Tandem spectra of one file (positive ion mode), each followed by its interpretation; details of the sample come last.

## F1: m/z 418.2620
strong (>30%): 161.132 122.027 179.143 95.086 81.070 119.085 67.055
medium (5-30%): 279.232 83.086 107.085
Ion C21H40NO5S+, likely [M+H]+ of C21H39NO5S; structure open. Retention 4.6 min.
Annotated peaks: m/z 67.055 C5H7+ | m/z 81.070 C6H9+ | m/z 83.086 C6H11+ | m/z 95.086 C7H11+ | m/z 107.085 C8H11+ | m/z 119.085 C9H11+ | m/z 122.027 C3H8NO2S+ | m/z 161.132 C12H17+ | m/z 179.143 C12H19O+ | m/z 279.232 C18H31O2+

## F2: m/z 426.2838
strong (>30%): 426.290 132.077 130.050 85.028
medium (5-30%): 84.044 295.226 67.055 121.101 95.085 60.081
Level 3: CAR 16:3;O2 | C23H39NO6 | [M+H]+. Retention 4.6 min.
Annotated peaks: m/z 60.081 C3H10N+ | m/z 67.055 C5H7+ | m/z 84.044 C4H6NO+ | m/z 85.028 C4H5O2+ | m/z 95.085 C7H11+ | m/z 130.050 C5H8NO3+ | m/z 295.226 C18H31O3+ | m/z 426.290 C23H40NO6+ (precursor)

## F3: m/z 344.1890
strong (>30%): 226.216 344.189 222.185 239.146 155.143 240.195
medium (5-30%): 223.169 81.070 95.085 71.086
Ion C17H30NO4S+, likely [M+H]+ of C17H29NO4S; structure open. Class: Carboxylic acids and derivatives. Retention 4.8 min.
Annotated peaks: m/z 71.086 C5H11+ | m/z 81.070 C6H9+ | m/z 95.085 C7H11+ | m/z 155.143 C10H19O+ | m/z 222.185 C14H24NO+ | m/z 223.169 C14H23O2+ | m/z 226.216 C14H28NO+ | m/z 239.146 C14H23OS+ | m/z 240.195 C14H26NO2+ | m/z 344.189 C17H30NO4S+ (precursor)

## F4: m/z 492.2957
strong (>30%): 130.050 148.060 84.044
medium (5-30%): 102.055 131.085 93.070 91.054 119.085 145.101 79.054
Ion formula C27H42NO7+; adduct and structure open. Retention 4.9 min.
Annotated peaks: m/z 79.054 C6H7+ | m/z 84.044 C4H6NO+ | m/z 91.054 C7H7+ | m/z 93.070 C7H9+ | m/z 102.055 C4H8NO2+ | m/z 119.085 C9H11+ | m/z 130.050 C5H8NO3+ | m/z 131.085 C10H11+ | m/z 145.101 C11H13+ | m/z 148.060 C5H10NO4+

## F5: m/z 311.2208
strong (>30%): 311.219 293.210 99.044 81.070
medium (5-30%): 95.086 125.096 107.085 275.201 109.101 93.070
[M+H-H2O]+ of C18H32O5. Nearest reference: FA 18:2;O3; the fit is partial. Class: fatty acid. Retention 5.1 min.
Annotated peaks: m/z 81.070 C6H9+ | m/z 93.070 C7H9+ | m/z 95.086 C7H11+ | m/z 107.085 C8H11+ | m/z 109.101 C8H13+ | m/z 125.096 C8H13O+ | m/z 275.201 C18H27O2+ loss of 2 H2O | m/z 293.210 C18H29O3+ loss of H2O | m/z 311.219 C18H31O4+ (precursor)

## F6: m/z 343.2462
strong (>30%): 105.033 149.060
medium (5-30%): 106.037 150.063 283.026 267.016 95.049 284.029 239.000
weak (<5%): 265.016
Not annotated. Retention 5.8 min.

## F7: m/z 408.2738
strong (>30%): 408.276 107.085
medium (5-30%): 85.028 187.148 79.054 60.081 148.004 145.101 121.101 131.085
Ion formula C23H38NO5+; adduct and structure open. Retention 5.0 min.
Annotated peaks: m/z 60.081 C3H10N+ | m/z 79.054 C6H7+ | m/z 85.028 C4H5O2+ | m/z 107.085 C8H11+ | m/z 131.085 C10H11+ | m/z 145.101 C11H13+ | m/z 187.148 C14H19+ | m/z 408.276 C23H38NO5+ (precursor)

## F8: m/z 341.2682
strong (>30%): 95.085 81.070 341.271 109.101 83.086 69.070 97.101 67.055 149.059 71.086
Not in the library, but it fragments like FA 18:2;O offset by +44.0262 = +C2H4O. 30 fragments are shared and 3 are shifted. That gives C20H36O4 ([M+H]+). The link is tentative. Retention 5.4 min.
Annotated peaks: m/z 67.055 C5H7+ | m/z 69.070 C5H9+ | m/z 71.086 C5H11+ | m/z 81.070 C6H9+ | m/z 83.086 C6H11+ | m/z 95.085 C7H11+ | m/z 97.101 C7H13+ | m/z 109.101 C8H13+ | m/z 341.271 C20H37O4+ (precursor)

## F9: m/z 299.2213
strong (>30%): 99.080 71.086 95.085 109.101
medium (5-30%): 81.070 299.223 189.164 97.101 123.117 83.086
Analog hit: MG 12:0 | [M+H-H2O]+ | delta +42.0106 | +C2H2O. 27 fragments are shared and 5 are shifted. Ion formula C17H31O4+. The link is tentative. Retention 5.3 min.
Annotated peaks: m/z 71.086 C5H11+ | m/z 81.070 C6H9+ | m/z 83.086 C6H11+ | m/z 95.085 C7H11+ | m/z 97.101 C7H13+ | m/z 99.080 C6H11O+ | m/z 109.101 C8H13+ | m/z 123.117 C9H15+ | m/z 299.223 C17H31O4+ (precursor)

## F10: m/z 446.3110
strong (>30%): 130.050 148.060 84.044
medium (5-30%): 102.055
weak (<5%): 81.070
Ion C23H44NO7+, likely [M+H]+ of C23H43NO7; structure open. Class: Carboxylic acids and derivatives. Retention 4.9 min.
Candidates for C23H43NO7 [M+H]+, with the chance of each: CCCCCCCCC(O)C(O)CCCCCCCC(=O)NC(CCC(=O)O)C(=O)O (in silico): 0.06 | O=C(O)CCC(NC(=O)CC(O)CCCCCCCCCCCCCCCO)C(=O)O (in silico): 0.05 | CCCCCC(OC(=O)CCC(N)C(=O)O)C(O)CCCCCCCCCCC(=O)O: 0.05 | other: 0.84
Annotated peaks: m/z 84.044 C4H6NO+ | m/z 102.055 C4H8NO2+ | m/z 130.050 C5H8NO3+ | m/z 148.060 C5H10NO4+

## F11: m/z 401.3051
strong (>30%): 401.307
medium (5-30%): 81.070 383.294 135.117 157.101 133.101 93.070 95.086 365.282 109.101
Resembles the [M+H-H2O]+ spectrum of Deoxycholic acid (CC(CCC(=O)O)C1CCC2C3CCC4CC(O)CCC4(C)C3CC(O)C12C, m/z 375.2894); the precursor differs by +C2H2. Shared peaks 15, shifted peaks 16. That gives C26H41O3+. The formula is firmer than the structure. Retention 6.4 min.
Annotated peaks: m/z 81.070 C6H9+ | m/z 93.070 C7H9+ | m/z 95.086 C7H11+ | m/z 109.101 C8H13+ | m/z 133.101 C10H13+ | m/z 135.117 C10H15+ | m/z 157.101 C12H13+ | m/z 383.294 C26H39O2+ loss of H2O | m/z 401.307 C26H41O3+ (precursor)

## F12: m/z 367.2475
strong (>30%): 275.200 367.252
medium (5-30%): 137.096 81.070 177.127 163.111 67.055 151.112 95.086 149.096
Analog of MG 18:3; mass difference +13.9793, +O -H2. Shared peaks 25, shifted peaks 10. That gives C21H34O5 ([M+H]+). Suggests CH2 oxidized to a carbonyl. The scaffold is a hypothesis. Retention 4.9 min.
Annotated peaks: m/z 67.055 C5H7+ | m/z 81.070 C6H9+ | m/z 95.086 C7H11+ | m/z 137.096 C9H13O+ | m/z 149.096 C10H13O+ | m/z 151.112 C10H15O+ | m/z 163.111 C11H15O+ | m/z 177.127 C12H17O+ | m/z 275.200 C18H27O2+ loss of C3H8O3

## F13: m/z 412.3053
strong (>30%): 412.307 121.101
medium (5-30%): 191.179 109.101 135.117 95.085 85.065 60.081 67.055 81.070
Ion formula C23H42NO5+; adduct and structure open. Retention 5.4 min.
Annotated peaks: m/z 60.081 C3H10N+ | m/z 67.055 C5H7+ | m/z 81.070 C6H9+ | m/z 85.065 C5H9O+ | m/z 95.085 C7H11+ | m/z 109.101 C8H13+ | m/z 135.117 C10H15+ | m/z 191.179 C14H23+ | m/z 412.307 C23H42NO5+ (precursor)

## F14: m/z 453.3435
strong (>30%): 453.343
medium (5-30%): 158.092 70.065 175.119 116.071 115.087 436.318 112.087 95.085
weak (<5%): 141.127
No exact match. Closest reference: FA 17:1 amide of arginine ([M+H]+ 425.3486), shifted by +27.9949 (+CO). (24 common, 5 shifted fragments) Ion C24H45N4O4+, neutral C24H44N4O4. The formula is firmer than the structure. Retention 5.3 min.
Annotated peaks: m/z 70.065 C4H8N+ | m/z 95.085 C7H11+ | m/z 112.087 C5H10N3+ | m/z 115.087 C5H11N2O+ | m/z 116.071 C5H10NO2+ | m/z 158.092 C6H12N3O2+ | m/z 175.119 C6H15N4O2+ | m/z 436.318 C24H42N3O4+ loss of NH3 | m/z 453.343 C24H45N4O4+ (precursor)

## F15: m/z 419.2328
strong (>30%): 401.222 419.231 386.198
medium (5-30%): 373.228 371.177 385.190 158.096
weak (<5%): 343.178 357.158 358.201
Ion formula C26H31N2O3+; adduct and structure open. Retention 6.3 min.
Annotated peaks: m/z 158.096 C11H12N+ | m/z 373.228 C25H29N2O+ loss of CH2O2 | m/z 386.198 C25H26N2O2+• | m/z 401.222 C26H29N2O2+ loss of H2O | m/z 419.231 C26H31N2O3+ (precursor)

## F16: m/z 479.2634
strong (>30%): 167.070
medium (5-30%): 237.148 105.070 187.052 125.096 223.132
Best ion formula, uncertain: C26H39O8+. Retention 5.7 min.
Annotated peaks: m/z 105.070 C8H9+ | m/z 125.096 C8H13O+ | m/z 167.070 C9H11O3+ | m/z 223.132 C13H19O3+ | m/z 237.148 C14H21O3+

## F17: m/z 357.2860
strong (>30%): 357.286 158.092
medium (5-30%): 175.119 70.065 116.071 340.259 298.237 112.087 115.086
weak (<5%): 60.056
Neutral formula C18H36N4O3 ([M+H]+); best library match Arg-C12:0, SMILES CCCCCCCCCCCC(=O)NC(CCCN=C(N)N)C(=O)O. The spectrum does not place double bonds or branches. Belongs to Organic acids and derivatives / Carboxylic acids and derivatives. Retention 4.9 min.
Annotated peaks: m/z 70.065 C4H8N+ | m/z 112.087 C5H10N3+ | m/z 115.086 C5H11N2O+ | m/z 116.071 C5H10NO2+ | m/z 158.092 C6H12N3O2+ | m/z 175.119 C6H15N4O2+ | m/z 298.237 C17H32NO3+ loss of CH5N3 | m/z 340.259 C18H34N3O3+ loss of NH3 | m/z 357.286 C18H37N4O3+ (precursor)

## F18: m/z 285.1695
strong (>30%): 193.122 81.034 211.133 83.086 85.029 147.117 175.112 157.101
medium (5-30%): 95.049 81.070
Ion formula C15H25O5+; adduct and structure open. Class: Fatty Acyls. Retention 5.7 min.
Annotated peaks: m/z 81.034 C5H5O+ | m/z 81.070 C6H9+ | m/z 83.086 C6H11+ | m/z 85.029 C4H5O2+ | m/z 95.049 C6H7O+ | m/z 147.117 C11H15+ | m/z 157.101 C12H13+ | m/z 175.112 C12H15O+ | m/z 193.122 C12H17O2+ loss of C3H8O3 | m/z 211.133 C12H19O3+ loss of C3H6O2

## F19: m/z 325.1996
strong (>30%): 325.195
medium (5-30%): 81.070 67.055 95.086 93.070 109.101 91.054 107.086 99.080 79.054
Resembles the [M+H]+ spectrum of Sterebin A (CC(=O)C=CC1C(C)(O)C(O)C(O)C2C(C)(C)CCCC21C, m/z 311.2217); the precursor differs by +O -H2. (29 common, 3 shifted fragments) Likely C18H28O5, observed as [M+H]+. The scaffold is a hypothesis. Retention 4.9 min.
Annotated peaks: m/z 67.055 C5H7+ | m/z 79.054 C6H7+ | m/z 81.070 C6H9+ | m/z 91.054 C7H7+ | m/z 93.070 C7H9+ | m/z 95.086 C7H11+ | m/z 107.086 C8H11+ | m/z 109.101 C8H13+

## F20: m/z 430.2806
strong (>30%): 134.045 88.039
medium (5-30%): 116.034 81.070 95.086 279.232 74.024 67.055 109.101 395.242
Ion C22H40NO7+, likely [M+H]+ of C22H39NO7; structure open. Class: Carboxylic acids and derivatives. Retention 4.6 min.
Candidates for C22H39NO7 [M+H]+, with the chance of each: 2-(17-carboxyheptadecanoylamino)butanedioic acid, O=C(O)CCCCCCCCCCCCCCCCC(=O)NC(CC(=O)O)C(=O)O: 0.10 | O=C(O)CC(NC(=O)CCCCCCCC1OC1CCCCCCCCO)C(=O)O (in silico): 0.04 | other: 0.86
Annotated peaks: m/z 67.055 C5H7+ | m/z 74.024 C2H4NO2+ | m/z 81.070 C6H9+ | m/z 88.039 C3H6NO2+ | m/z 95.086 C7H11+ | m/z 109.101 C8H13+ | m/z 116.034 C4H6NO3+ | m/z 134.045 C4H8NO4+ | m/z 279.232 C18H31O2+ | m/z 395.242 C22H35O6+ loss of H2O + NH3

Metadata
Source given for the study: environmental samples
Instrument: Q Exactive
Sample: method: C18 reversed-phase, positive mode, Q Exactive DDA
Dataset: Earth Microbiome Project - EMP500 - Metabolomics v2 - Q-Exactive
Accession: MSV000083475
